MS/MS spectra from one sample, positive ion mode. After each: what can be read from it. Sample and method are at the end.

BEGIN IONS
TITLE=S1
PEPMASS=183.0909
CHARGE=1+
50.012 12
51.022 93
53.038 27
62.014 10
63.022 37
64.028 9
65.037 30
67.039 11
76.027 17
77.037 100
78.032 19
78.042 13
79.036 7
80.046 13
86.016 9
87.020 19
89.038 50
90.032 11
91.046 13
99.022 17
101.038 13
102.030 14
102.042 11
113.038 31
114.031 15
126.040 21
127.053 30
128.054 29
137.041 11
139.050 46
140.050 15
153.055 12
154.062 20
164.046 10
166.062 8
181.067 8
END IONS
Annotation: Likely formula C12H10N2 ([M+H]+, ion C12H11N2+). Eluted at 1.7 min.
Candidates for C12H10N2 [M+H]+, with the chance of each: 5,10-dihydrophenazine, c1ccc2c(c1)Nc1ccccc1N2 (0.07) | 9H-carbazol-3-amine, Nc1ccc2[nH]c3ccccc3c2c1 (0.05) | other (0.88)
Annotated peaks: 140.050 C10H6N+ loss of C2H5N | 127.053 C10H7+ loss of C2H4N2 | 113.038 C9H5+ loss of C3H6N2 | 101.038 C8H5+ loss of C4H6N2 | 90.032 C6H4N+ loss of C6H7N | 89.038 C7H5+ loss of C5H6N2 | 78.032 C5H4N+ loss of C7H7N | 77.037 C6H5+ loss of C6H6N2 | 65.037 C5H5+ loss of C7H6N2 | 63.022 C5H3+ loss of C7H8N2 | 53.038 C4H5+ loss of C8H6N2 | 51.022 C4H3+ loss of C8H8N2

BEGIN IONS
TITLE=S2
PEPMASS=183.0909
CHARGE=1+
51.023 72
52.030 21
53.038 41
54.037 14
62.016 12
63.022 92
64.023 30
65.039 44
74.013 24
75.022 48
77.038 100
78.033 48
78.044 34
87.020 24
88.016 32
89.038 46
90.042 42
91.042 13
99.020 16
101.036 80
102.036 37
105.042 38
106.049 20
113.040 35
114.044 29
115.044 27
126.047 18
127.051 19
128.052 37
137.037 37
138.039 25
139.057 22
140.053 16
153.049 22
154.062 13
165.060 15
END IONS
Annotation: Likely formula C12H10N2 ([M+H]+, ion C12H11N2+). Eluted at 1.7 min.
Candidates for C12H10N2 [M+H]+, with the chance of each: 5,10-dihydrophenazine, c1ccc2c(c1)Nc1ccccc1N2 (0.15) | 9H-carbazol-3-amine, Nc1ccc2[nH]c3ccccc3c2c1 (0.03) | other (0.82)
Annotated peaks: 113.040 C9H5+ loss of C3H6N2 | 89.038 C7H5+ loss of C5H6N2 | 78.033 C5H4N+ loss of C7H7N | 77.038 C6H5+ loss of C6H6N2 | 65.039 C5H5+ loss of C7H6N2 | 63.022 C5H3+ loss of C7H8N2 | 53.038 C4H5+ loss of C8H6N2 | 51.023 C4H3+ loss of C8H8N2

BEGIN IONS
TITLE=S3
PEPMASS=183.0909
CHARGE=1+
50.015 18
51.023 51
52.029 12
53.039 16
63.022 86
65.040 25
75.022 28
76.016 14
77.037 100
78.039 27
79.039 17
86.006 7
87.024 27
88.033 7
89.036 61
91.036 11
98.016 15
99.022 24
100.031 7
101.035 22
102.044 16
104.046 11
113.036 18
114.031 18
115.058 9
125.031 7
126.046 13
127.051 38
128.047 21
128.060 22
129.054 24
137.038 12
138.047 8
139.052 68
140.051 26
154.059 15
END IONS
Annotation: Likely formula C12H10N2 ([M+H]+, ion C12H11N2+). Eluted at 1.7 min.
Candidates for C12H10N2 [M+H]+, with the chance of each: 5,10-dihydrophenazine, c1ccc2c(c1)Nc1ccccc1N2 (0.07) | 9H-carbazol-3-amine, Nc1ccc2[nH]c3ccccc3c2c1 (0.05) | other (0.88)
Annotated peaks: 140.051 C10H6N+ loss of C2H5N | 139.052 C11H7+ loss of CH4N2 | 77.037 C6H5+ loss of C6H6N2 | 65.040 C5H5+ loss of C7H6N2 | 63.022 C5H3+ loss of C7H8N2 | 53.039 C4H5+ loss of C8H6N2 | 51.023 C4H3+ loss of C8H8N2

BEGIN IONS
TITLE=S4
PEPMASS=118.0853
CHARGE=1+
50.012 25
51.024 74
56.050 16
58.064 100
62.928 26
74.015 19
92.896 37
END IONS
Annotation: Composition C5H12NO2+; not identified further. Eluted at 1.6 min.
Annotated peaks: 58.064 C3H8N+ loss of C2H4O2 | 56.050 C3H6N+ loss of C2H6O2 | 51.024 C4H3+ loss of CH9NO2

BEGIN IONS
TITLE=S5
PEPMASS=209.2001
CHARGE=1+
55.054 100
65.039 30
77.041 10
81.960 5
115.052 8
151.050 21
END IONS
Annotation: Composition C13H25N2+; not identified further. Eluted at 1.5 min.
Annotated peaks: 65.039 C5H5+ loss of C8H20N2 | 55.054 C4H7+ loss of C9H18N2

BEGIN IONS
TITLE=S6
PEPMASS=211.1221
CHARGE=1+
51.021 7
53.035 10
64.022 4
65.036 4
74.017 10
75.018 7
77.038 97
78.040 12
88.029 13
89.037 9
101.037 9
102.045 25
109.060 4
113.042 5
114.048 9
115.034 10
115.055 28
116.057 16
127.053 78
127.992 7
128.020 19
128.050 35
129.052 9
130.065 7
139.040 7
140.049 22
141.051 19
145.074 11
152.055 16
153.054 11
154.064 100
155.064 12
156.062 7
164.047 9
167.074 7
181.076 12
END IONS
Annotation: Likely formula C14H14N2 ([M+H]+, ion C14H15N2+). Eluted at 1.3 min.
Candidates for C14H14N2 [M+H]+, with the chance of each: 1-propyl-9H-pyrido[3,4-b]indole, CCCc1nccc2c1[nH]c1ccccc12 (0.41) | other (0.59)
Annotated peaks: 181.076 C12H9N2+ loss of C2H6 | 154.064 C11H8N+ loss of C3H7N | 145.074 C9H9N2+ loss of C5H6 | 140.049 C10H6N+ loss of C4H9N | 130.065 C9H8N+ loss of C5H7N | 128.050 C9H6N+ loss of C5H9N | 127.053 C10H7+ loss of C4H8N2 | 115.055 C9H7+ loss of C5H8N2 | 101.037 C8H5+ loss of C6H10N2 | 89.037 C7H5+ loss of C7H10N2 | 77.038 C6H5+ loss of C8H10N2 | 51.021 C4H3+ loss of C10H12N2

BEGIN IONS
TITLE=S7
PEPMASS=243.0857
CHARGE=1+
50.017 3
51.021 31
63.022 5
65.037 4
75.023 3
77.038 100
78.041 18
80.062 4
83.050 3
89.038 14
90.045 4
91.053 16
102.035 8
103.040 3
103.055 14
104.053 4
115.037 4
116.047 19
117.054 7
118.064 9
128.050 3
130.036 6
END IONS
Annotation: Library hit: lumichrome; C12H10N4O2; [M+H]+; Cc1cc2nc3nc(O)nc(O)c3nc2cc1C. Class: Organoheterocyclic compounds > Pteridines and derivatives. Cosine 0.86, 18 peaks. Eluted at 1.3 min.
Annotated peaks: 128.050 C9H6N+ loss of C3H5N3O2 | 118.064 C8H8N+ loss of C4H3N3O2 | 103.055 C8H7+ loss of C4H4N4O2 | 102.035 C7H4N+ loss of C5H7N3O2 | 91.053 C7H7+ loss of C5H4N4O2 | 89.038 C7H5+ loss of C5H6N4O2 | 77.038 C6H5+ phenyl | 63.022 C5H3+ loss of C7H8N4O2 | 51.021 C4H3+ loss of C8H8N4O2

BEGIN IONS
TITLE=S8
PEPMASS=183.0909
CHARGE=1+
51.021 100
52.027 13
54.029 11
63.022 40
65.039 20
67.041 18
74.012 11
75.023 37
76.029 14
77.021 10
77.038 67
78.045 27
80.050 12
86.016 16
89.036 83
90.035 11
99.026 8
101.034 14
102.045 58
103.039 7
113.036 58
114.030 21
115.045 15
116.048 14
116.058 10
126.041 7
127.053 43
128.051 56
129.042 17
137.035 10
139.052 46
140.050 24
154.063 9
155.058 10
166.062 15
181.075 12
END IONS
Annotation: Likely formula C12H10N2 ([M+H]+, ion C12H11N2+). Eluted at 1.7 min.
Annotated peaks: 155.058 C10H7N2+ loss of C2H4 | 140.050 C10H6N+ loss of C2H5N | 127.053 C10H7+ loss of C2H4N2 | 116.048 C8H6N+ loss of C4H5N | 90.035 C6H4N+ loss of C6H7N | 80.050 C5H6N+ loss of C7H5N | 77.038 C6H5+ loss of C6H6N2 | 65.039 C5H5+ loss of C7H6N2 | 63.022 C5H3+ loss of C7H8N2 | 51.021 C4H3+ loss of C8H8N2

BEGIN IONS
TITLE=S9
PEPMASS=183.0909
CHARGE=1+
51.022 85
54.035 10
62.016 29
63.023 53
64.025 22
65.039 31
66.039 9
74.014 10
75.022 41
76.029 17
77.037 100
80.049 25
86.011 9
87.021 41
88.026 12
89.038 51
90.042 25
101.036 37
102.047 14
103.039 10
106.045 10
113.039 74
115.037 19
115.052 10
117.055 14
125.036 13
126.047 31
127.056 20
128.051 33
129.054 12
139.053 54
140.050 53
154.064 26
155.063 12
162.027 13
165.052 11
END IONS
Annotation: Likely formula C12H10N2 ([M+H]+, ion C12H11N2+). Eluted at 1.7 min.
Candidates for C12H10N2 [M+H]+, with the chance of each: 5,10-dihydrophenazine, c1ccc2c(c1)Nc1ccccc1N2 (0.07) | 9H-carbazol-3-amine, Nc1ccc2[nH]c3ccccc3c2c1 (0.05) | other (0.88)
Annotated peaks: 154.064 C11H8N+ loss of CH3N | 140.050 C10H6N+ loss of C2H5N | 139.053 C11H7+ loss of CH4N2 | 128.051 C9H6N+ loss of C3H5N | 113.039 C9H5+ loss of C3H6N2 | 89.038 C7H5+ loss of C5H6N2 | 80.049 C5H6N+ loss of C7H5N | 77.037 C6H5+ loss of C6H6N2 | 65.039 C5H5+ loss of C7H6N2 | 63.023 C5H3+ loss of C7H8N2 | 54.035 C3H4N+ loss of C9H7N | 51.022 C4H3+ loss of C8H8N2

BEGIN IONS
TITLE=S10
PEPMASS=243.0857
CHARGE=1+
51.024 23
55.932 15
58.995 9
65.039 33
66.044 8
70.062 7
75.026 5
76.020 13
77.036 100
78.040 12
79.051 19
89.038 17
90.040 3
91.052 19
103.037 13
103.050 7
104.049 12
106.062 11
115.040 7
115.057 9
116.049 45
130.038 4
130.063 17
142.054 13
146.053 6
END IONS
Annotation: C12H10N4O2, [M+H]+: lumichrome or an isomer (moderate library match). Cc1cc2nc3nc(O)nc(O)c3nc2cc1C. Belongs to Organoheterocyclic compounds > Pteridines and derivatives. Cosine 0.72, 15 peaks. Eluted at 1.3 min.
Annotated peaks: 130.063 C9H8N+ loss of C3H3N3O2 | 116.049 C8H6N+ loss of C4H5N3O2 | 104.049 C7H6N+ loss of C5H5N3O2 | 89.038 C7H5+ loss of C5H6N4O2 | 65.039 C5H5+ loss of C7H6N4O2 | 51.024 C4H3+ loss of C8H8N4O2

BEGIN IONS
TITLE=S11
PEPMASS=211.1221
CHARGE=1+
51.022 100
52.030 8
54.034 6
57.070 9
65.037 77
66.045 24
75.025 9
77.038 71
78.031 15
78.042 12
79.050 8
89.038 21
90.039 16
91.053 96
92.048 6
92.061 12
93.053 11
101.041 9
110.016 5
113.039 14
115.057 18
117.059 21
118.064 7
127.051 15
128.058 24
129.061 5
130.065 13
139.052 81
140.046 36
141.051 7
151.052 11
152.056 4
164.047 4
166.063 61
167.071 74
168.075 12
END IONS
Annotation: Likely formula C14H14N2 ([M+H]+, ion C14H15N2+). Eluted at 1.8 min.
Candidates for C14H14N2 [M+H]+, with the chance of each: N,N-diphenylaziridin-1-amine, c1ccc(N(c2ccccc2)N2CC2)cc1 (0.07) | 2-ethenyl-1,1-diphenylhydrazine, C=CNN(c1ccccc1)c1ccccc1 (0.05) | other (0.88)
Annotated peaks: 166.063 C12H8N+ loss of C2H7N | 139.052 C11H7+ loss of C3H8N2 | 130.065 C9H8N+ loss of C5H7N | 113.039 C9H5+ loss of C5H10N2 | 92.048 C6H6N+ loss of C8H9N | 91.053 C7H7+ loss of C7H8N2 | 89.038 C7H5+ loss of C7H10N2 | 77.038 C6H5+ loss of C8H10N2 | 65.037 C5H5+ loss of C9H10N2 | 57.070 C4H9+ loss of C10H6N2 | 54.034 C3H4N+ loss of C11H11N | 51.022 C4H3+ loss of C10H12N2

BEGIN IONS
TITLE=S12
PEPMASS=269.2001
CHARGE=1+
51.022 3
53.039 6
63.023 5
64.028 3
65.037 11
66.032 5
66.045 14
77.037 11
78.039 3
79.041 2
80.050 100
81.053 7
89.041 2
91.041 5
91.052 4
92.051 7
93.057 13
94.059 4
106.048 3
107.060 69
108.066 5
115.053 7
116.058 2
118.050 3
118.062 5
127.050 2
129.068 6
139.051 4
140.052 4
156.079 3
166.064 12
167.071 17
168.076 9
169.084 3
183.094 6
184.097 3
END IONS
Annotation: Level 3: C18H24N2 | [M+H]+ | 6PPD or isomer | CC(C)CC(C)Nc1ccc(Nc2ccccc2)cc1. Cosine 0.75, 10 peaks. Eluted at 1.8 min.
Annotated peaks: 107.060 C6H7N2+ loss of C12H18 | 80.050 C5H6N+ loss of C13H19N | 65.037 C5H5+ | 53.039 C4H5+

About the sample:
Species: Antarctic bacteria
MS platform: Agilent QTOF
Sample metadata: medium: ISP4; treatment: lipopolysaccharide (LPS)
Dataset: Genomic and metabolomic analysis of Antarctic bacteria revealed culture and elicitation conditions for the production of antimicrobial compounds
